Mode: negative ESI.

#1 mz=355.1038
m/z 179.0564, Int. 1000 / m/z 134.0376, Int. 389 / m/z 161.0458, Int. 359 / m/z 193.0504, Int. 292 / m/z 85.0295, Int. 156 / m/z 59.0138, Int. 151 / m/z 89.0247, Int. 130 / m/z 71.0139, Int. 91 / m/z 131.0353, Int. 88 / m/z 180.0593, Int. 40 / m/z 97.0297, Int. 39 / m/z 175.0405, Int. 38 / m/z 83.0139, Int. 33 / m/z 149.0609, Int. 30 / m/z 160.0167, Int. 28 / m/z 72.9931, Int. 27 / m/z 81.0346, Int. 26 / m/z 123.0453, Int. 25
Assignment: Peaks explained: 193.0504 C10H9O4-, 179.0564 C6H11O6-, 161.0458 C6H9O5-, 85.0295 C4H5O2-. The ion is C16H19O9-. Energy setting: 27.5.

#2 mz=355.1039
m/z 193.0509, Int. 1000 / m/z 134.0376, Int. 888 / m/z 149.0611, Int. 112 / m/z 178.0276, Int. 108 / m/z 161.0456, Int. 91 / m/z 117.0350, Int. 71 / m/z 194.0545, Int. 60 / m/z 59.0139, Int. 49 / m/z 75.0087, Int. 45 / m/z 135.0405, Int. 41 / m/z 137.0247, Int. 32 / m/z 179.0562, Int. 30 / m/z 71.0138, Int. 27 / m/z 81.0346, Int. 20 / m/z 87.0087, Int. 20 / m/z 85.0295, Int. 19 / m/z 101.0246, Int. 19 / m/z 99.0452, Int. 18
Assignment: [M-H]- of C16H20O9: Feruloyl Hexoside, COc1cc(C=CC(=O)OC2OC(CO)C(O)C(O)C2O)ccc1O, or an isomer much like it. Likely class: Cinnamic acids and derivatives. Energy setting: 27.5.
Ranked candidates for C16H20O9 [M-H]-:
Feruloyl Hexoside, COc1cc(C=CC(=O)OC2OC(CO)C(O)C(O)C2O)ccc1O 0.40
not listed 0.60

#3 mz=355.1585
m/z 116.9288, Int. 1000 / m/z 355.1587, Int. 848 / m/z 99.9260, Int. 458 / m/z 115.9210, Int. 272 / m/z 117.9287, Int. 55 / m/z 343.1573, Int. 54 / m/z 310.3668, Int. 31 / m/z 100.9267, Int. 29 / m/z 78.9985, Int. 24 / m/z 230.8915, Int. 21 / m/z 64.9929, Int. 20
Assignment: Unknown. Energy setting: 27.5.

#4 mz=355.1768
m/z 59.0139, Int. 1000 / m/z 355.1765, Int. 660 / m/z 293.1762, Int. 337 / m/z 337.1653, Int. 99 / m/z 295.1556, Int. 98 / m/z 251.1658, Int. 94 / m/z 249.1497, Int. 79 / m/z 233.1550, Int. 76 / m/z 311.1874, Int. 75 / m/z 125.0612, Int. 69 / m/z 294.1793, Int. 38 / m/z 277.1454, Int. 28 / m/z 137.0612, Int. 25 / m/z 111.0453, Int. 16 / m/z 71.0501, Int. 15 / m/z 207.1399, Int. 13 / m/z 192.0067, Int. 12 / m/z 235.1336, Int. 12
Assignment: Fragment formulas: 295.1556 C16H23O5-, 293.1762 C17H25O4-, 251.1658 C15H23O3-, 59.0139 C2H3O2-. C18H27O7-; most likely C18H28O7 as [M-H]-. No structure assigned. Energy setting: 27.5.

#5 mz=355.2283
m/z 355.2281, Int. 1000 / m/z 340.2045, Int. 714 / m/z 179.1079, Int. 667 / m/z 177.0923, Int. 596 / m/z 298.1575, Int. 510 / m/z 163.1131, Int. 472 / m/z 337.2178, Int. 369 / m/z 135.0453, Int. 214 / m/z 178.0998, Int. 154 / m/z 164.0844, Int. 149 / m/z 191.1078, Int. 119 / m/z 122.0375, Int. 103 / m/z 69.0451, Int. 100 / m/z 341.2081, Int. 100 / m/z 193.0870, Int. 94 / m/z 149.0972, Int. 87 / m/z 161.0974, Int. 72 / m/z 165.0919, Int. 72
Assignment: Assigned ions: 337.2178 C23H29O2-, 191.1078 C12H15O2-, 179.1079 C11H15O2-, 177.0923 C11H13O2-, 163.1131 C11H15O-, 135.0453 C8H7O2-. C23H31O3-; most likely C23H32O3 as [M-H]-. No structure assigned. Energy setting: 27.5.

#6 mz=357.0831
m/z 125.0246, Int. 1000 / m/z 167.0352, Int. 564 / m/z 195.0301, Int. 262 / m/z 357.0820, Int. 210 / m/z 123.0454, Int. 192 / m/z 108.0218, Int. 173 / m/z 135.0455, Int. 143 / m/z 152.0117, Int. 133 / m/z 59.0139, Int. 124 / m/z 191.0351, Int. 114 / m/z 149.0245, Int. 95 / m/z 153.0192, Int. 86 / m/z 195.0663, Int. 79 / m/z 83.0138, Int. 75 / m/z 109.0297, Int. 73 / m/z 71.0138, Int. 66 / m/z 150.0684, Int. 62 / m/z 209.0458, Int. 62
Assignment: Main product ions: 195.0301 C9H7O5-, 167.0352 C8H7O4-, 125.0246 C6H5O3-. C15H17O10-; most likely C15H18O10 as [M-H]-. No structure assigned. Energy setting: 27.5.

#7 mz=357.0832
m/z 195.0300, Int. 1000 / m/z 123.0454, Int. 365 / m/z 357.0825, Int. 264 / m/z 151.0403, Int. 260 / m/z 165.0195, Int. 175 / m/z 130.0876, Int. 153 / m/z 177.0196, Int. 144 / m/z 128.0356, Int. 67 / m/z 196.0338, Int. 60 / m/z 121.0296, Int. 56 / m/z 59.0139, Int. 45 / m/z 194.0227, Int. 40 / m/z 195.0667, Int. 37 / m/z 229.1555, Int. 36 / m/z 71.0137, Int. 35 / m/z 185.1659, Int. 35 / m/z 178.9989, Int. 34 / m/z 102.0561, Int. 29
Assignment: Main product ions: 195.0300 C9H7O5-, 177.0196 C9H5O4-, 165.0195 C8H5O4-, 151.0403 C8H7O3-, 123.0454 C7H7O2-, 121.0296 C7H5O2-. C15H17O10-; most likely C15H18O10 as [M-H]-. No structure assigned. Energy setting: 27.5.

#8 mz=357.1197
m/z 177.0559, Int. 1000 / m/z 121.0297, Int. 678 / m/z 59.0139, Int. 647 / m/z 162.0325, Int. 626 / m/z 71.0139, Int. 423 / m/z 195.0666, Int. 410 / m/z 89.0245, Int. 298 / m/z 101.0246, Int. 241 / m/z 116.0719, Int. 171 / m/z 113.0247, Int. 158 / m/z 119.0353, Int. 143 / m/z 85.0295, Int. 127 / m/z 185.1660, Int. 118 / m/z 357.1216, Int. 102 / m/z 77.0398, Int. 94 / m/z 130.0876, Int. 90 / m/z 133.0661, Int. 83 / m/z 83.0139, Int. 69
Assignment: Main product ions: 177.0559 C10H9O3-, 121.0297 C7H5O2-. C16H21O9-; most likely C16H22O9 as [M-H]-. No structure assigned. Energy setting: 27.5.

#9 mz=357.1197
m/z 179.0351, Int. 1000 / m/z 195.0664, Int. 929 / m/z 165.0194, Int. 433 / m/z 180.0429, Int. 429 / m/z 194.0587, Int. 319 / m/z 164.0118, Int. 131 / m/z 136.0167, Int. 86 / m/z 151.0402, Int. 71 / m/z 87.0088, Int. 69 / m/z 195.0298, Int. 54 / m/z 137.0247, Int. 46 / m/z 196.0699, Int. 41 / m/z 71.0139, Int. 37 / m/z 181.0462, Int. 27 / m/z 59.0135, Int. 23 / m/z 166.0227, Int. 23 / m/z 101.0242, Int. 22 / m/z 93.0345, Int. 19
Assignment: Assigned ions: 195.0664 C10H11O4-, 179.0351 C9H7O4-. C16H21O9-; most likely C16H22O9 as [M-H]-. No structure assigned. Energy setting: 27.5.

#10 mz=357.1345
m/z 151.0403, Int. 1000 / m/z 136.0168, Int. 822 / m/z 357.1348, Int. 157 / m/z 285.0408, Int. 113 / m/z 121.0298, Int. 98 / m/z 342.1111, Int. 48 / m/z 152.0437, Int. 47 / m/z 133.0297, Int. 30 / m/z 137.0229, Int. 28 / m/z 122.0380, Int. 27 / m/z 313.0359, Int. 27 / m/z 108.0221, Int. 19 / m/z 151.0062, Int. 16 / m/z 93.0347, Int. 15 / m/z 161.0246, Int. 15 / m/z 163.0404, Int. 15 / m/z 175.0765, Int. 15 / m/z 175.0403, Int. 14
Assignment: Assigned ions: 151.0403 C8H7O3-, 121.0298 C7H5O2-. C20H22O6, seen as [M-H]-. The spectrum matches pinoresinol, COc1cc(C2OCC3C(c4ccc(O)c(OC)c4)OCC23)ccc1O (MSI level 2). A positional isomer or stereoisomer could give the same spectrum. Belongs to Furanoid lignans. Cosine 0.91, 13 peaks. Energy setting: 27.5.

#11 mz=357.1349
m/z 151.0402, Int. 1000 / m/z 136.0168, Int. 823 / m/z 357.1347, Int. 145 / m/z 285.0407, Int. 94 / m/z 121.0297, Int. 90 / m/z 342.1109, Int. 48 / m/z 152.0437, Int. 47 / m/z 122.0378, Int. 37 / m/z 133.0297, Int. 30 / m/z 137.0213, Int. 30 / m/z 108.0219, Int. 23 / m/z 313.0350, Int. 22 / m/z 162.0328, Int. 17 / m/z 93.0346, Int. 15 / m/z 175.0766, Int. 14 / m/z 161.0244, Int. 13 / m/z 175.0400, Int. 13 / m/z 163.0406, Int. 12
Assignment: Main product ions: 175.0400 C10H7O3-, 151.0402 C8H7O3-, 121.0297 C7H5O2-. C20H22O6, seen as [M-H]-. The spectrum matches pinoresinol, COc1cc(C2OCC3C(c4ccc(O)c(OC)c4)OCC23)ccc1O (MSI level 2). Belongs to Lignans, neolignans and related compounds > Furanoid lignans. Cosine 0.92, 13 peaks. Energy setting: 27.5.

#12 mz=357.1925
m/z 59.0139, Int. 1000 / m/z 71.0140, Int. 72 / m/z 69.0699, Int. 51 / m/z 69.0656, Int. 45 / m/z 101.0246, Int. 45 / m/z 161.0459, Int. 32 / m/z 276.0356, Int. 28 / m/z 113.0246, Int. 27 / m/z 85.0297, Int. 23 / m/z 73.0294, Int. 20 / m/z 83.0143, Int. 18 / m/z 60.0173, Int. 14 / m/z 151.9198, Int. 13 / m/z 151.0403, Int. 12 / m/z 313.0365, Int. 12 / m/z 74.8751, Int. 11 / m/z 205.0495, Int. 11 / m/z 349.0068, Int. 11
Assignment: Assigned ions: 101.0246 C4H5O3-, 71.0140 C3H3O2-, 59.0139 C2H3O2-. C18H29O7-; most likely C18H30O7 as [M-H]-. No structure assigned. Energy setting: 27.5.

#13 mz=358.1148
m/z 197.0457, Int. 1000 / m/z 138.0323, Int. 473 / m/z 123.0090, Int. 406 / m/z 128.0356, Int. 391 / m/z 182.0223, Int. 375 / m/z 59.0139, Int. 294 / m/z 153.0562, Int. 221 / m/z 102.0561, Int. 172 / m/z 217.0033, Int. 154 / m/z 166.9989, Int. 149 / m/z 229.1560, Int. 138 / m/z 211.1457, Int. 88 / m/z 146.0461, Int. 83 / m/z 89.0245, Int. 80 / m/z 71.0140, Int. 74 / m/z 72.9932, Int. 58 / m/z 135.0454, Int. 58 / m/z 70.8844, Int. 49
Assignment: The ion is C15H20NO9-. Energy setting: 27.5.

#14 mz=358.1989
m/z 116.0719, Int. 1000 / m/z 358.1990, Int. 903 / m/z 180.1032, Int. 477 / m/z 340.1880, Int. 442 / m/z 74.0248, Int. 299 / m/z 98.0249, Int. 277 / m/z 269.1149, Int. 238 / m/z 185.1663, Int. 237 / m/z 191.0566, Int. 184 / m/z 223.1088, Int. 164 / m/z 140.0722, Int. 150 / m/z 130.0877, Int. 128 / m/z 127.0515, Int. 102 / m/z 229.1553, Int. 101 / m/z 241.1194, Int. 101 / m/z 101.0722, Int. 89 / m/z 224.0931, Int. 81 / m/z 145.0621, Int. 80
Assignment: Assigned ions: 340.1880 C16H26N3O5-, 180.1032 C10H14NO2-, 116.0719 C5H10NO2-. C16H28N3O6-; most likely C16H29N3O6 as [M-H]-. No structure assigned. Energy setting: 27.5.
Ranked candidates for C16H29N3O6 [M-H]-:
Glu-Leu-Val, CC(C)CC(NC(=O)C(N)CCC(=O)O)C(=O)NC(C(=O)O)C(C)C 0.18
Glu-Ile-Val, CCC(C)C(NC(=O)C(N)CCC(=O)O)C(=O)NC(C(=O)O)C(C)C 0.10
not listed 0.72

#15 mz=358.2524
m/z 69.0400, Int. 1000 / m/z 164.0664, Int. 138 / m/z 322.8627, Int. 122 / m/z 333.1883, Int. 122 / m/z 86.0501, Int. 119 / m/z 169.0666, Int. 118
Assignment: Unknown. Energy setting: 27.5.

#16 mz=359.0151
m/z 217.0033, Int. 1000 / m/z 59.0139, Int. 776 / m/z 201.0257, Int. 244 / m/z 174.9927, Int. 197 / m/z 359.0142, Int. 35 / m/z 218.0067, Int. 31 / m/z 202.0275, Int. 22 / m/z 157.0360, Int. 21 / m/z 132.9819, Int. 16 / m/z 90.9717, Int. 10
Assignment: Unassigned. Energy setting: 27.5.

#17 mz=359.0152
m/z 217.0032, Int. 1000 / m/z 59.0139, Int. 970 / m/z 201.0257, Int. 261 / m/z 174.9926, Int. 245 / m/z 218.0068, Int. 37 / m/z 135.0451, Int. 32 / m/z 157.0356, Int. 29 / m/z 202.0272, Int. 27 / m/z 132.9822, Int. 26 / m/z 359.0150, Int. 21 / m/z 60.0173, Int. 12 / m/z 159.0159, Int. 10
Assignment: Unassigned. Energy setting: 27.5.

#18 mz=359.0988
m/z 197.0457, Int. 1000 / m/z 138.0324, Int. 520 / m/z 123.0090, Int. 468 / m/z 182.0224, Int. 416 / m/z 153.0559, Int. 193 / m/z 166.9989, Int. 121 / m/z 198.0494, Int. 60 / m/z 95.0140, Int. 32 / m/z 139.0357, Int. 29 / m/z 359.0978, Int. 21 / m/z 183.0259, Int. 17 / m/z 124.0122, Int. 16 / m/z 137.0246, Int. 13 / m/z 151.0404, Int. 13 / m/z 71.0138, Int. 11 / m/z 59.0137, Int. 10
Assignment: Main product ions: 197.0457 C9H9O5-, 153.0559 C8H9O3-. C15H19O10-; most likely C15H20O10 as [M-H]-. No structure assigned. Likely class: Tannins. Energy setting: 27.5.

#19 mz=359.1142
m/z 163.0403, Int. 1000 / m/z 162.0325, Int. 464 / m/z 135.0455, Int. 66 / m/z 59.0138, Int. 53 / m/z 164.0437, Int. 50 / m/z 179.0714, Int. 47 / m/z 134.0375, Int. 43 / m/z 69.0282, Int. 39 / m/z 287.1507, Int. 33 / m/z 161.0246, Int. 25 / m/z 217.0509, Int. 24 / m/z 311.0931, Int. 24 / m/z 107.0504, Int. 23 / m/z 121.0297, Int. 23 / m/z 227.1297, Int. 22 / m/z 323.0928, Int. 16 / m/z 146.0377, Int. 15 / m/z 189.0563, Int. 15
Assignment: Main product ions: 163.0403 C9H7O3-, 135.0455 C8H7O2-. C19H19O7-; most likely C19H20O7 as [M-H]-. No structure assigned. Energy setting: 27.5.
Ranked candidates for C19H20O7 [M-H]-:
COc1cc(C(O)C(CO)Oc2ccc(C=CC=O)cc2O)ccc1O (in silico) 0.21
not listed 0.79

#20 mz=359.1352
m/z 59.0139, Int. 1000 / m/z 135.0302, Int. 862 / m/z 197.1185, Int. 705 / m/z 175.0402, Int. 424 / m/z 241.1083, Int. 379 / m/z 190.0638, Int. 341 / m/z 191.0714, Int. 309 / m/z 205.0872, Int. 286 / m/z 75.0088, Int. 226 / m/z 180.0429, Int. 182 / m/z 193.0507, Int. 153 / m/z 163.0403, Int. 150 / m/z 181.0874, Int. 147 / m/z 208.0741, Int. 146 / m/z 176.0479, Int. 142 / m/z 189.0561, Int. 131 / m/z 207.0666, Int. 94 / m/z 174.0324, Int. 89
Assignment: C16H23O9-; most likely C16H24O9 as [M-H]-. No structure assigned. Energy setting: 27.5.

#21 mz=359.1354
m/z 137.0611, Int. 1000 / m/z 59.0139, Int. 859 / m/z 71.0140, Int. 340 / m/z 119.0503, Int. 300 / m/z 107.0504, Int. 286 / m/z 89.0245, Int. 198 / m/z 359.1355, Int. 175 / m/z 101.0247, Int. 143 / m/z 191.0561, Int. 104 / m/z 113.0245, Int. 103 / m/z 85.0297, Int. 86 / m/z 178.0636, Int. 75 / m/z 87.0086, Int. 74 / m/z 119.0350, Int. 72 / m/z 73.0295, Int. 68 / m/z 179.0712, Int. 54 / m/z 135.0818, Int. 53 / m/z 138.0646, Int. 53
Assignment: Fragment formulas: 137.0611 C8H9O2-, 119.0503 C8H7O-, 107.0504 C7H7O-, 89.0245 C3H5O3-, 71.0140 C3H3O2-, 59.0139 C2H3O2-. C16H23O9-; most likely C14H20O7 as [M+CH3COO]-. No structure assigned. Energy setting: 27.5.
Ranked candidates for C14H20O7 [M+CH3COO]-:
OCCc1ccccc1OC1OC(CO)C(O)C(O)C1O (in silico) 0.13
not listed 0.87

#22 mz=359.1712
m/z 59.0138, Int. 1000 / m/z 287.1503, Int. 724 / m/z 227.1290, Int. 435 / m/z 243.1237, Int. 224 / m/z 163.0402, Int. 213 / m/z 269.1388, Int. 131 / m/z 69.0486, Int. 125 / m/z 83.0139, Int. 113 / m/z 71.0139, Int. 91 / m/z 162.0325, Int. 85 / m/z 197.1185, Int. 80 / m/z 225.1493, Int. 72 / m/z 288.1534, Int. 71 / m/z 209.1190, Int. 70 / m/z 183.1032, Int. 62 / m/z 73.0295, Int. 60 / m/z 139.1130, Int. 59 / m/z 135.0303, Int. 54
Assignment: Fragment formulas: 287.1503 C14H23O6-, 243.1237 C12H19O5-, 227.1290 C12H19O4-, 59.0138 C2H3O2-. The ion is C17H27O8-. Energy setting: 27.5.

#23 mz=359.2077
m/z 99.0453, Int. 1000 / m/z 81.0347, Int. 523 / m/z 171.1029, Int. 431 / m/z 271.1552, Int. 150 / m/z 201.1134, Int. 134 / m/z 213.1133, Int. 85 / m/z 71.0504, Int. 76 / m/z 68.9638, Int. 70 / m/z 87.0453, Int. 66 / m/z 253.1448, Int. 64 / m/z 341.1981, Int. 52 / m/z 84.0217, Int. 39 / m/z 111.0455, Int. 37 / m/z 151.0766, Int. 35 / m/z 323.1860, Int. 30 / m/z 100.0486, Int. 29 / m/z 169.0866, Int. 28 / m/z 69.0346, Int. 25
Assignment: Peaks explained: 271.1552 C14H23O5-, 213.1133 C11H17O4-, 201.1134 C10H17O4-, 171.1029 C9H15O3-, 99.0453 C5H7O2-, 81.0347 C5H5O-. C18H31O7-; most likely C18H32O7 as [M-H]-. No structure assigned. Energy setting: 27.5.

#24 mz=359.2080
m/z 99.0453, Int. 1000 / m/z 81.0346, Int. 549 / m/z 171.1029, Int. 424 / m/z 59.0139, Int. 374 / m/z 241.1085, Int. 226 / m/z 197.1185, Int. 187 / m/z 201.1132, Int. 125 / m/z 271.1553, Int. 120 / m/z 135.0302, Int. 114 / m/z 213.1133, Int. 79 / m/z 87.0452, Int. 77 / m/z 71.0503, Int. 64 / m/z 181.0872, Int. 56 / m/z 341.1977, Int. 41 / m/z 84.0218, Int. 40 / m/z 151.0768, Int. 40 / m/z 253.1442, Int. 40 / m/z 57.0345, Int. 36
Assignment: Main product ions: 241.1085 C12H17O5-, 197.1185 C11H17O3-, 171.1029 C9H15O3-, 99.0453 C5H7O2-, 81.0346 C5H5O-, 59.0139 C2H3O2-. C18H31O7-; most likely C18H32O7 as [M-H]-. No structure assigned. Energy setting: 27.5.

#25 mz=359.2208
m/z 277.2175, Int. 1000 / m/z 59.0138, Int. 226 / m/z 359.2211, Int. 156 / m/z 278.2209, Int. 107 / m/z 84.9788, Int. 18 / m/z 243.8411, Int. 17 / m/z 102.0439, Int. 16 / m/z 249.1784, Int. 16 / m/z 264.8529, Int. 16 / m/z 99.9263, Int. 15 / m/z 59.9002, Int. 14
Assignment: Unknown. Energy setting: 27.5.

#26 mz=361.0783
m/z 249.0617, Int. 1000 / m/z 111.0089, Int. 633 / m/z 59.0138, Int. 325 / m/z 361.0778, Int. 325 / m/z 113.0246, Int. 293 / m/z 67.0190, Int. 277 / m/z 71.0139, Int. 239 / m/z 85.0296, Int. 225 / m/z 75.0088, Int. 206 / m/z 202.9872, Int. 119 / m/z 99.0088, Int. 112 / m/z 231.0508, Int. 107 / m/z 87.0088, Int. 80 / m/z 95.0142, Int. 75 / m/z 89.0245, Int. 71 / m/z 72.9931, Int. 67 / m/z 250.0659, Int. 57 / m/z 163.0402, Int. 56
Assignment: Fragments: 249.0617 C9H13O8-, 111.0089 C5H3O3-. The ion is C14H17O11-. Likely class: Organooxygen compounds. Energy setting: 27.5.

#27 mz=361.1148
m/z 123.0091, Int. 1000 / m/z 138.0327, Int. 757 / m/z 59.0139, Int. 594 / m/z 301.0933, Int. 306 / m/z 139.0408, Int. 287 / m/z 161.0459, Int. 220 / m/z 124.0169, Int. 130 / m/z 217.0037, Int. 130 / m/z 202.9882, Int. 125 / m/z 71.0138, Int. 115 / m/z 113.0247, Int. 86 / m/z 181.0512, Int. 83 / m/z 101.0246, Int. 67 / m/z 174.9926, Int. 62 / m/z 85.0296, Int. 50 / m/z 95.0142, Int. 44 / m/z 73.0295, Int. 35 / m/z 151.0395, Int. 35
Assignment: Fragment formulas: 301.0933 C13H17O8-, 59.0139 C2H3O2-. C15H21O10-; most likely C13H18O8 as [M+CH3COO]-. No structure assigned. Likely class: Organooxygen compounds. Energy setting: 27.5.

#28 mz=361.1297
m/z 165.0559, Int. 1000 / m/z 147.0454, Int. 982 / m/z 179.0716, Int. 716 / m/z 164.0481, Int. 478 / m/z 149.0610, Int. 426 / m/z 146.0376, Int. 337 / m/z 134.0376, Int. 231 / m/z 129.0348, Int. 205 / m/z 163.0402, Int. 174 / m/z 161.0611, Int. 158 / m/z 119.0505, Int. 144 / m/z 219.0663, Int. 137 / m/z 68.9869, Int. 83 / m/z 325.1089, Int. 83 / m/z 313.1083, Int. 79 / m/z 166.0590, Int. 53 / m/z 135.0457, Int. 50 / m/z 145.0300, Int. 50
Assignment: Fragment formulas: 179.0716 C10H11O3-, 165.0559 C9H9O3-, 147.0454 C9H7O2-. C19H21O7-; most likely C19H22O7 as [M-H]-. No structure assigned. Energy setting: 27.5.

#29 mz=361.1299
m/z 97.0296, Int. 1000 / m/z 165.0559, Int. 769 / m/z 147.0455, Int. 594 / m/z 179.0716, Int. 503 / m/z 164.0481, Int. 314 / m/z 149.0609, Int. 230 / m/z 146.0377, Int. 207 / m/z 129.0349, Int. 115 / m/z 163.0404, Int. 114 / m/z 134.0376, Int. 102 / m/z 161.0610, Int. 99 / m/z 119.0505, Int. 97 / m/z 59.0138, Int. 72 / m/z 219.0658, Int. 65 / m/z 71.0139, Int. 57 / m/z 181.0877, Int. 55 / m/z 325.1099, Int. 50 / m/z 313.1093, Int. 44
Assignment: Fragments: 179.0716 C10H11O3-, 165.0559 C9H9O3-, 147.0455 C9H7O2-, 97.0296 C5H5O2-. C19H21O7-; most likely C19H22O7 as [M-H]-. No structure assigned. Energy setting: 27.5.

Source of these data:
Organism listed for the study: Platycodon grandiflorus
MS platform: Q Exactive
Project: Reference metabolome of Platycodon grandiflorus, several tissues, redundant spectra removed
